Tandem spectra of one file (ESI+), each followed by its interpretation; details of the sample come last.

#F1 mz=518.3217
51.0279 18, 55.0549 12, 57.0344 35, 57.0707 110 C4H9+, 67.0550 25,
69.0706 41 C5H9+, 71.0736 32, 71.0862 142 C5H11+, 81.0705 60 C6H9+, 83.0860 55 C6H11+,
85.1017 89 C6H13+, 86.0970 431 C5H12N+, 89.0601 19, 95.0860 102 C7H11+, 97.1015 33,
103.0757 15, 104.1075 60 C5H14NO+, 109.1014 37, 123.1173 24, 146.9816 952 C2H5NaO4P+,
184.0735 33, 239.2374 18, 257.2475 28, 313.2734 453, 314.2772 36,
459.2480 431 C21H41NaO7P+ (C3H9N lost), 460.2523 38, 518.3217 1000 precursor
Call: The ion is C24H50NNaO7P+. Class: Glycerophospholipids. Estimated probability 1.00. tR 3.6 min.

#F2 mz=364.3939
52.9945 18, 57.0707 92 C4H9+, 58.0659 346 C3H8N+, 59.8989 20, 60.0815 26 C3H10N+,
67.0549 24 C5H7+, 69.0706 179 C5H9+, 71.0864 72 C5H11+, 73.0289 50, 81.0707 26 C6H9+,
83.0861 109 C6H11+, 85.1018 42 C6H13+, 89.0602 49, 92.0201 88, 95.0860 35 C7H11+,
97.1014 49 C7H13+, 109.1014 45 C8H13+, 111.1171 38 C8H15+, 123.1172 41 C9H15+, 140.1428 32 C9H18N+,
151.0957 21, 277.7414 22, 278.9919 23, 336.1693 90, 364.3936 1000 precursor
Call: The ion is C25H50N+. Another ion of the same compound would help confirm this. Estimated probability 0.92. tR 4.4 min.

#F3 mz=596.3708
60.0815 92 C3H10N+, 71.0736 28, 86.0970 324 C5H12N+, 91.0548 10, 104.1073 792 C5H14NO+,
105.1108 12, 124.9999 144 C2H6O4P+, 184.0732 1000 C5H15NO4P+, 578.3575 60, 596.3705 446 precursor
Call: LPC 24:6, C32H54NO7P, [M+H]+; lysophosphatidylcholine by its class-specific fragments. tR 3.6 min.

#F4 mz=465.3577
57.0707 214 C4H9+, 67.0549 321 C5H7+, 71.0863 505 C5H11+, 79.0549 101 C6H7+, 81.0705 472 C6H9+,
83.0859 103 C6H11+, 91.0548 109 C7H7+, 92.0202 292, 93.0703 227 C7H9+, 95.0859 323 C7H11+,
99.0807 306 C6H11O+, 105.0702 192 C8H9+, 107.0859 197 C8H11+, 109.1018 201 C8H13+, 119.0855 215 C9H11+,
121.1011 107 C9H13+, 133.1015 268 C10H13+, 135.1170 116 C10H15+, 159.1171 112 C12H15+, 291.2320 116 C19H31O2+,
313.2521 174, 315.2310 265, 331.2635 101 C22H35O2+, 387.3247 194, 401.3408 182,
411.3257 570 C28H43O2+ (3 H2O lost), 429.3362 1000 C28H45O3+ (2 H2O lost), 447.3459 635
Call: The ion is C28H49O5+. Estimated probability 0.92. tR 4.2 min.

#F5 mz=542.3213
60.0816 21, 67.0551 25, 69.0705 19, 71.0736 19, 79.0549 13,
81.0704 31, 86.0970 222 C5H12N+, 95.0858 23, 104.1074 1000 C5H14NO+, 105.1104 22,
146.9817 217 C2H5NaO4P+, 337.2732 53 C19H38NaO3+, 439.2239 16, 483.2481 518 C23H41NaO7P+ (C3H9N lost), 484.2513 51,
542.3219 534 precursor
Call: The ion is C26H50NNaO7P+. Estimated probability 0.97. tR 3.3 min.

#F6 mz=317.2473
67.0550 207 C5H7+, 69.0707 130 C5H9+, 79.0551 125 C6H7+, 81.0705 319 C6H9+, 91.0548 316 C7H7+,
93.0703 193 C7H9+, 95.0860 196 C7H11+, 105.0703 372 C8H9+, 107.0859 104 C8H11+, 117.0700 170 C9H9+,
119.0857 247 C9H11+, 129.0700 156 C10H9+, 131.0856 311 C10H11+, 133.1013 111 C10H13+, 145.1012 210 C11H13+,
149.0959 110 C10H13O+, 157.1012 181 C12H13+, 159.1168 127 C12H15+, 169.1011 114 C13H13+, 173.1322 137 C13H17+,
175.1481 102 C13H19+, 183.1168 154, 201.1273 220 C14H17O+, 201.1632 99, 243.2110 130 C18H27+ (C3H6O2 lost),
267.2106 196 C20H27+ (CH6O2 lost), 285.2215 385 C20H29O+ (CH4O lost), 317.2474 1000 precursor
Call: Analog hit: FA 20:4;O | [M+H-H2O]+ | delta +14.0157 | +CH2. Ion formula C21H33O2+. Most simply one more CH2 (methylated form or homolog), position undetermined. The formula is firmer than the structure. tR 3.8 min.

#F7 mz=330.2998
57.0705 10 C4H9+, 60.0452 188 C2H6NO+, 67.0548 17 C5H7+, 68.0501 23 C4H6N+, 69.0341 24 C4H5O+,
69.0704 24 C5H9+, 71.0496 8 C4H7O+, 71.0860 18 C5H11+, 72.0450 6, 81.0703 19 C6H9+,
82.0656 7, 83.0860 16 C6H11+, 90.0556 33 C3H8NO2+, 94.0654 52 C6H8N+, 95.0859 26 C7H11+,
98.9846 10, 101.0602 9 C5H9O2+, 116.0707 20 C5H10NO2+, 238.2531 10 C16H32N+ (C3H8O3 lost), 250.2524 102,
256.2632 18, 262.2523 51, 268.2638 26 C17H34NO+ (C2H6O2 lost), 280.2630 69, 298.2734 182,
299.2762 8, 312.2900 32 C19H38NO2+ (H2O lost), 330.2997 1000 precursor
Call: Ion C19H40NO3+, likely [M+H]+ of C19H39NO3; structure open. Estimated probability 0.97. tR 3.1 min.

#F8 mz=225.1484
58.0659 79, 60.0814 18, 69.0704 17, 79.0548 91 C6H7+, 81.0705 34,
91.0544 75 C7H7+, 92.0195 41, 92.0251 37, 93.0703 241 C7H9+, 94.0735 24,
95.0495 33, 95.0859 83 C7H11+, 98.9847 78, 99.0807 21, 100.1123 41,
108.0809 17, 109.0651 35, 121.0650 147 C8H9O+, 147.1164 18, 150.0255 23,
165.0543 249, 165.1272 1000 C11H17O+ (C2H4O2 lost), 166.0568 32, 166.1304 22, 179.1433 39,
184.0738 32, 225.1502 80 precursor
Call: The ion is C13H21O3+. Estimated probability 0.99. tR 3.0 min.

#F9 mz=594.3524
59.0612 30, 60.0815 62 C3H10N+, 67.0549 40 C5H7+, 79.0550 38, 81.0706 30,
86.0971 508 C5H12N+, 89.0603 34, 91.0550 39, 93.0699 36, 95.0857 47 C7H11+,
104.1072 557 C5H14NO+, 107.0860 32, 116.9685 32, 119.0854 30, 125.0000 124,
146.9818 583 C2H5NaO4P+, 175.8170 27, 184.0733 1000, 185.0778 32, 195.0368 33,
296.3438 30, 345.3793 29, 364.9858 27, 389.3060 55 C25H41O3+, 492.0317 28,
535.2802 307 C27H45NaO7P+ (C3H9N lost), 536.2808 32
Call: The ion is C30H54NNaO7P+. Class: Glycerophospholipids. Estimated probability 0.99. tR 3.8 min.

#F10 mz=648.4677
57.0342 27, 57.0706 137 C4H9+, 59.0499 62 C3H7O+, 71.0862 234 C5H11+, 85.1016 268 C6H13+,
87.0447 106 C4H7O2+, 89.0602 1000, 92.0190 72, 104.1073 837, 119.0852 39,
121.0649 229 C8H9O+, 131.0711 39, 133.0859 490, 147.0807 126 C10H11O+, 165.0906 121 C10H13O2+,
177.1118 120, 184.0734 168 C9H12O4+•, 223.0975 34, 261.2211 214 C18H29O+, 283.1747 35,
305.2476 154 C20H33O2+, 389.7843 33, 491.0117 41, 491.2839 48, 510.1543 39,
562.2859 38, 631.4412 421 C34H63O10+ (NH3 lost), 648.4689 535 precursor
Call: The ion is C34H66NO10+. Estimated probability 0.97. tR 3.6 min.

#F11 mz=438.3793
57.0707 291 C4H9+, 58.0658 59, 69.0705 52 C5H9+, 71.0863 356 C5H11+, 83.0861 30,
84.0812 46, 85.1019 199 C6H13+, 89.0602 1000, 95.0860 98 C7H11+, 107.0863 35,
113.1328 25, 123.1168 28, 133.0859 484, 177.1133 35, 190.1159 28,
195.1223 36, 239.1487 403 C10H23O6+, 322.8468 28, 361.7106 29, 421.3532 690 C23H49O6+ (NH3 lost),
422.3566 57
Call: Ion C23H52NO6+, likely [M+NH4]+ of C23H48O6; structure open. Estimated probability 0.97. tR 4.2 min.
Structure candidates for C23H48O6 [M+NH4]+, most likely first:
  2-[2-[2-[2-(2-tridecoxyethoxy)ethoxy]ethoxy]ethoxy]ethanol, CCCCCCCCCCCCCOCCOCCOCCOCCOCCO: 0.30
  none of these: 0.70

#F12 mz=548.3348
60.0814 41 C3H10N+, 71.0861 13, 86.0969 165 C5H12N+, 87.1002 17, 89.0602 36,
90.0635 11, 104.1073 71 C5H14NO+, 105.1108 23, 121.0646 13, 124.9998 95 C2H6O4P+,
133.0857 19, 184.0731 1000 C5H15NO4P+, 185.0769 52, 186.0778 30, 530.3758 22,
548.3351 123 precursor
Call: The ion is C27H51NO8P+. Estimated probability 0.94. tR 3.3 min.

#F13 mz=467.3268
67.0550 62 C5H7+, 69.0704 37, 71.0862 51 C5H11+, 81.0706 62 C6H9+, 89.0600 33,
92.0222 28, 93.0703 39, 95.0860 78 C7H11+, 99.0446 94 C5H7O2+, 107.0856 29,
109.1014 35, 119.0858 24, 123.1170 28, 130.0649 62 C9H8N+, 132.0808 52 C9H10N+,
144.0806 63 C10H10N+, 146.0599 288 C9H8NO+, 159.0916 412 C10H11N2+, 170.0603 31, 188.0705 1000 C11H10NO2+,
189.0738 43, 205.0970 423 C11H13N2O2+, 403.3572 140, 413.3413 45, 421.3195 78,
431.3505 121, 449.3658 48, 467.3263 138 precursor
Call: Ion C29H43N2O3+, likely [M+H]+ of C29H42N2O3; structure open. Estimated probability 0.95. tR 4.5 min.

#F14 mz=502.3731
57.0705 90 C4H9+, 67.0548 74 C5H7+, 71.0734 91, 71.0863 280 C5H11+, 81.0704 105 C6H9+,
85.1017 185 C6H13+, 86.0970 1000, 87.0444 64 C4H7O2+, 89.0602 725, 91.0546 56 C7H7+,
92.0217 93, 93.0704 113 C7H9+, 95.0855 91 C7H11+, 121.0649 396 C8H9O+, 125.0000 245,
133.0859 359, 147.0799 68 C10H11O+, 163.0153 405, 165.0911 176 C10H13O2+, 177.1117 91,
184.0728 102 C9H12O4+•, 186.0764 67 C8H12NO4+, 247.2057 142 C17H27O+, 291.2317 172, 359.2067 316 C18H31O7+,
443.2568 154, 485.3469 715, 486.3484 88
Call: The ion is C27H52NO7+. Estimated probability 0.92. tR 3.7 min.

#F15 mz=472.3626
57.0706 231 C4H9+, 59.0499 185 C3H7O+, 59.9847 33, 71.0863 482 C5H11+, 85.1019 428 C6H13+,
89.0603 790, 91.0546 52 C7H7+, 92.0216 229, 93.0703 166 C7H9+, 103.0757 102 C5H11O2+,
105.0560 43, 121.0650 733 C8H9O+, 133.0860 395, 147.0805 92 C10H11O+, 147.1014 51 C7H15O3+,
165.0902 394, 261.2203 157, 305.2457 61, 315.1804 1000 C16H27O6+, 455.3385 900 C26H47O6+ (NH3 lost),
456.3395 149, 472.3641 296 precursor
Call: Ion C26H50NO6+, likely [M+NH4]+ of C26H46O6; structure open. Estimated probability 0.97. tR 4.1 min.
Structure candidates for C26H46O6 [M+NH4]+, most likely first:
  CCCCCCCC(C)(C)c1ccc(OCCOCCOCCOCCOCCO)cc1 (in silico): 0.07
  CCCCCCCCCCc1ccc(OCCOCCOCCOCCOCCO)cc1 (in silico): 0.06
  none of these: 0.87

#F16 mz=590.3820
59.0611 199, 60.0816 191 C3H10N+, 64.8865 41, 65.0023 34, 86.0970 310 C5H12N+,
89.0598 45, 92.0196 99, 92.0245 52, 104.1074 962 C5H14NO+, 119.0857 85 C9H11+,
124.9998 89 C2H6O4P+, 184.0732 1000 C5H15NO4P+, 285.9124 50, 453.9891 44, 482.9743 46,
572.3672 50, 590.3815 532 precursor
Call: Ion C30H57NO8P+, likely [M+H]+ of C30H56NO8P; structure open. Class: Glycerophospholipids. Estimated probability 0.95. tR 4.3 min.
Structure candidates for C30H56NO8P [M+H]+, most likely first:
  CCCCCc1oc(CCCCCCCCCCC(=O)OCC(O)COP(=O)([O-])OCC[N+](C)(C)C)c(C)c1C (in silico): 0.14
  CCCCCc1oc(CCCCCCCCCCC(=O)OC(CO)COP(=O)([O-])OCC[N+](C)(C)C)c(C)c1C (in silico): 0.06
  none of these: 0.80

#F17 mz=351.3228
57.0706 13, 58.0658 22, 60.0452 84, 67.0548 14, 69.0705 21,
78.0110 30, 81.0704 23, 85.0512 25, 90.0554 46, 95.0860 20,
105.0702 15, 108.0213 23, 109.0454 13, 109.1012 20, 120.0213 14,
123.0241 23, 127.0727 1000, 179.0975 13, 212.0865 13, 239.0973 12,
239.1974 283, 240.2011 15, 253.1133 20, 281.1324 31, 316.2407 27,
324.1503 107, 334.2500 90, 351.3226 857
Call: Ion C19H39N6+, likely [M+H]+ of C19H38N6; structure open. Estimated probability 0.91. tR 3.5 min.
Structure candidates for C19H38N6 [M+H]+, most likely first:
  CC(C)(C)CC(C)(C)Nc1nc(N)nc(NC(C)(C)CC(C)(C)C)n1 (in silico): 0.18
  CCC(C)(C)C(C)(C)N(c1nc(N)nc(N)n1)C(C)(C)C(C)(C)CC: 0.03
  none of these: 0.79

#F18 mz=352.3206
57.0707 138 C4H9+, 67.0549 608 C5H7+, 69.0706 293 C5H9+, 71.0862 208 C5H11+, 79.0547 92 C6H7+,
81.0705 996 C6H9+, 83.0861 204 C6H11+, 90.0554 588 C3H8NO2+, 93.0703 144 C7H9+, 95.0859 1000 C7H11+,
97.1014 163 C7H13+, 105.0700 100 C8H9+, 107.0857 113 C8H11+, 109.1015 525 C8H13+, 119.0861 90 C9H11+,
121.1011 179 C9H13+, 123.1169 306 C9H15+, 133.1012 90 C10H13+, 135.1168 99 C10H15+, 137.1326 138 C10H17+,
141.1272 115 C9H17O+, 161.1325 93 C12H17+, 281.1330 84, 317.2833 104, 324.1504 380,
335.2938 993, 336.2982 65, 352.3206 834 precursor
Call: The ion is C22H42NO2+. Estimated probability 1.00. tR 4.2 min.

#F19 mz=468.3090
55.0551 46 C4H7+, 57.0706 171 C4H9+, 58.0659 80 C3H8N+, 62.0607 194 C2H8NO+, 67.0549 90 C5H7+,
69.0706 67 C5H9+, 71.0862 218 C5H11+, 81.0703 177 C6H9+, 83.0861 72 C6H11+, 84.0813 132 C5H10N+,
85.1017 141 C6H13+, 89.0601 149 C4H9O2+, 95.0860 228 C7H11+, 99.0445 52 C5H7O2+, 107.0853 43 C8H11+,
119.0860 58 C9H11+, 121.1010 67 C9H13+, 123.1168 49 C9H15+, 184.0736 44, 296.2931 60,
327.2890 1000, 328.2912 54, 364.3217 58, 398.8076 43, 414.3420 48,
449.3601 47, 450.2971 148, 468.3076 200 precursor
Call: lysophosphatidylethanolamine; LPE 17:0; C22H46NO7P; [M+H]+. tR 4.6 min.

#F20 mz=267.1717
57.0707 14, 98.9846 1000 H4O4P+, 149.0231 13, 150.0267 14, 155.0465 81 C4H12O4P+,
211.1095 31, 224.1361 28
Call: C12H27O4P, seen as [M+H]+; assigned to Tributyl phosphate, CCCCOP(=O)(OCCCC)OCCCC. Estimated probability 0.91. tR 2.9 min.
Structure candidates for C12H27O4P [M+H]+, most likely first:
  Tributyl phosphate, CCCCOP(=O)(OCCCC)OCCCC: 0.91
  none of these: 0.09

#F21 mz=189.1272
88.0218 13, 90.0176 14, 92.0210 26, 105.0699 24, 121.0283 30,
133.0648 1000 C9H9O+ (C4H8 lost), 134.0682 46, 149.0232 250, 189.1269 515 precursor
Call: The ion is C13H17O+. Estimated probability 0.98. tR 3.5 min.

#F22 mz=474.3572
55.0549 15, 60.0816 172 C3H10N+, 67.0550 150 C5H7+, 69.0706 13, 79.0548 114 C6H7+,
81.0705 144 C6H9+, 83.0858 12, 85.0290 756 C4H5O2+, 91.0547 76 C7H7+, 92.0210 63,
93.0705 121 C7H9+, 95.0859 166 C7H11+, 105.0450 13, 105.0704 30, 107.0858 55 C8H11+,
109.1013 31 C8H13+, 119.0857 59 C9H11+, 121.1014 60 C9H13+, 133.1010 65 C10H13+, 135.1169 17,
144.1020 49 C7H14NO2+, 145.1015 16, 147.1172 21, 161.1322 19, 164.0141 14,
209.9723 14, 292.1323 13, 474.3580 1000 precursor
Call: The ion is C29H48NO4+. Class: Fatty Acyls. Estimated probability 1.00. tR 3.3 min.

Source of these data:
Source: Homo sapiens
Mass spectrometer: Q-Exactive MS
Study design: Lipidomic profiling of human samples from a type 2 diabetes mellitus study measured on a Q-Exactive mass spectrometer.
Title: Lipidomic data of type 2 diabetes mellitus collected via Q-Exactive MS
